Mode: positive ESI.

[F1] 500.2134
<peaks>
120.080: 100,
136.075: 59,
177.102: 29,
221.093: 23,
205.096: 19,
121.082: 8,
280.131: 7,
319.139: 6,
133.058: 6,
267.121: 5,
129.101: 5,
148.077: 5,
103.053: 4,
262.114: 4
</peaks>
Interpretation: Putatively Historphin (C24H29N5O7, [M+H]+): NC(Cc1ccc(O)cc1)C(=O)NCC(=O)NC(Cc1ccccc1)C(=O)NCC(=O)NCC(=O)O. Belongs to Polypeptides. Elutes at 199 s.
Annotated peaks: 319.139: C15H19N4O4+; 280.131: C18H18NO2+; 262.114: C8H16N5O5+; 221.093: C11H13N2O3+ (piece *C(=O)CNC(=O)C(N)Cc1ccc(O)cc1); 205.096: C11H13N2O2+; 177.102: C10H13N2O+; 136.075: C8H10NO+ tyrosine immonium; 120.080: C8H10N+ phenylalanine immonium; 103.053: C8H7+

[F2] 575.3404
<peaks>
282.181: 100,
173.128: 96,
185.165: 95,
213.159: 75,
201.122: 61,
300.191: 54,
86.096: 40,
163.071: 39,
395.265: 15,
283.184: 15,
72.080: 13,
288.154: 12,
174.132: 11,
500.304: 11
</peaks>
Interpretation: Ion C25H47N6O9+, likely [M+H]+ of C25H46N6O9; structure open. Likely class: Polypeptides. Elutes at 207 s.
Annotated peaks: 500.304: C23H42N5O7+; 300.191: C14H26N3O4+; 288.154: C12H22N3O5+; 282.181: C14H24N3O3+; 213.159: C11H21N2O2+; 201.122: C9H17N2O3+; 185.165: C10H21N2O+; 173.128: C8H17N2O2+; 86.096: C5H12N+; 72.080: C4H10N+

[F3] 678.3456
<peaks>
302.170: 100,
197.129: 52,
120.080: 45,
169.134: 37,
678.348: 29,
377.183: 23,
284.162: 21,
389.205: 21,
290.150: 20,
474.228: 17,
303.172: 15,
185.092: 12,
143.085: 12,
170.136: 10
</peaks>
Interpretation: Ion C31H48N7O10+, likely [M+H]+ of C31H47N7O10; structure open. Likely class: Polypeptides. Elutes at 212 s.
Annotated peaks: 678.348: C31H48N7O10+ (precursor); 389.205: C21H29N2O5+; 377.183: C23H25N2O3+; 185.092: C8H13N2O3+; 169.134: C9H17N2O+; 143.085: C11H11+; 120.080: C8H10N+

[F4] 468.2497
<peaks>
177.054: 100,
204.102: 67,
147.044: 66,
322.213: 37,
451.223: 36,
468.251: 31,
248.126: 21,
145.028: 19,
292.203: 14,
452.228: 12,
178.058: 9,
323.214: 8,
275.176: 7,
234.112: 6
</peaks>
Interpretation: The ion is C26H34N3O5+. Likely class: Cinnamic acids and derivatives. Elutes at 238 s.
Annotated peaks: 468.251: C26H34N3O5+ (precursor); 451.223: C26H31N2O5+; 275.176: C16H23N2O2+; 248.126: C14H18NO3+; 234.112: C13H16NO3+; 204.102: C12H14NO2+; 177.054: C10H9O3+; 147.044: C9H7O2+; 145.028: C9H5O2+

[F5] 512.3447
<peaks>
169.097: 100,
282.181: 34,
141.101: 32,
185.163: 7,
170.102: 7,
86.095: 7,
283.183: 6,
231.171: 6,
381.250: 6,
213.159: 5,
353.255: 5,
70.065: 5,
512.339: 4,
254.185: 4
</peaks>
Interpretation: Ion C25H46N5O6+, likely [M+H]+ of C25H45N5O6; structure open. Elutes at 246 s.
Annotated peaks: 512.339: C25H46N5O6+ (precursor); 282.181: C14H24N3O3+; 254.185: C13H24N3O2+; 231.171: C11H23N2O3+; 213.159: C11H21N2O2+; 185.163: C10H21N2O+; 169.097: C8H13N2O2+; 141.101: C7H13N2O+; 86.095: C5H12N+; 70.065: C4H8N+

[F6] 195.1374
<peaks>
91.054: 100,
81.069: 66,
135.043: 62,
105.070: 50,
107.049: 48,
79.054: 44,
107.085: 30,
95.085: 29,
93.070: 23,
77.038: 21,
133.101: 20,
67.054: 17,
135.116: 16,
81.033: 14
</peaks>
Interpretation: The ion is C12H19O2+. Elutes at 312 s.
Annotated peaks: 135.116: C10H15+; 133.101: C10H13+; 107.085: C8H11+; 107.049: C7H7O+; 105.070: C8H9+; 95.085: C7H11+; 93.070: C7H9+; 91.054: C7H7+; 81.069: C6H9+; 81.033: C5H5O+; 79.054: C6H7+; 77.038: C6H5+; 67.054: C5H7+

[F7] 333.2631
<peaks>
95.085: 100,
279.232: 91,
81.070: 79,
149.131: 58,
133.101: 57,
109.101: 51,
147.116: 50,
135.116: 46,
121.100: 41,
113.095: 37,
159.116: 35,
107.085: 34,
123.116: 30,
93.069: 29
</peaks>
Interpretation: Ion C18H37O5+, likely [M+H]+ of C18H36O5; structure open. Likely class: Fatty Acyls. Elutes at 322 s.
Chance of each structure for C18H36O5 [M+H]+: CCCCCC(O)C(O)CC(O)CCCCCCCCC(=O)O (in silico): 0.05; 9,10,13-trihydroxystearic acid, CCCCCC(O)CCC(O)C(O)CCCCCCCC(=O)O: 0.04; 9,12,13-trihydroxyoctadecanoic acid, CCCCCC(O)C(O)CCC(O)CCCCCCCC(=O)O (in silico): 0.03; something else: 0.88
Annotated peaks: 279.232: C18H31O2+; 159.116: C12H15+; 149.131: C11H17+; 147.116: C11H15+; 135.116: C10H15+; 133.101: C10H13+; 123.116: C9H15+; 121.100: C9H13+; 113.095: C7H13O+; 109.101: C8H13+; 107.085: C8H11+; 95.085: C7H11+; 93.069: C7H9+; 81.070: C6H9+

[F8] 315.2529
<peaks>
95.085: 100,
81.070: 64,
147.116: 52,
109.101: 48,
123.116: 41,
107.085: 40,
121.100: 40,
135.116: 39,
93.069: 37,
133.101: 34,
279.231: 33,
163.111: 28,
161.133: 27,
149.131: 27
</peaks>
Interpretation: Ion C18H35O4+, likely [M+H]+ of C18H34O4; structure open. Elutes at 378 s.
Chance of each structure for C18H34O4 [M+H]+: 18-hydroxy-(9,10)-epoxy-octadecanoate, O=C(O)CCCCCCCC1OC1CCCCCCCCO: 0.11; something else: 0.89
Annotated peaks: 279.231: C18H31O2+; 163.111: C11H15O+; 161.133: C12H17+; 149.131: C11H17+; 147.116: C11H15+; 135.116: C10H15+; 133.101: C10H13+; 123.116: C9H15+; 121.100: C9H13+; 109.101: C8H13+; 107.085: C8H11+; 95.085: C7H11+; 93.069: C7H9+; 81.070: C6H9+

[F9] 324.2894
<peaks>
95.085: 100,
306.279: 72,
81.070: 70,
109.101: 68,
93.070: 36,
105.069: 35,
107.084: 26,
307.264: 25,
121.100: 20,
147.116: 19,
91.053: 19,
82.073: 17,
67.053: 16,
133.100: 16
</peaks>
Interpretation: The ion is C20H38NO2+. Elutes at 458 s.
Annotated peaks: 306.279: C20H36NO+; 147.116: C11H15+; 133.100: C10H13+; 121.100: C9H13+; 109.101: C8H13+; 105.069: C8H9+; 95.085: C7H11+; 93.070: C7H9+; 91.053: C7H7+; 81.070: C6H9+; 67.053: C5H7+

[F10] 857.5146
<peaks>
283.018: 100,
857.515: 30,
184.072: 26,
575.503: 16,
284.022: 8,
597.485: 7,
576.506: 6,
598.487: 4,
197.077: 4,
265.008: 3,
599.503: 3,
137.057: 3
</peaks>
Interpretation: Lipid PI 34:2 (C43H79O13P, [M+Na]+); chains and positions are not fixed. Elutes at 518 s.
Annotated peaks: 857.515: C43H79NaO13P+ (precursor); 575.503: C37H67O4+; 283.018: C6H13NaO9P+; 184.072: C9H12O4+•

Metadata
Source given for the study: food metagenome
MS platform: maXis
Method: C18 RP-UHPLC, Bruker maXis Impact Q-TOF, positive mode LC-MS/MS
Material: food and beverage
Extract: ethanol
Data set: Global Foodomics dataset 3500
Repository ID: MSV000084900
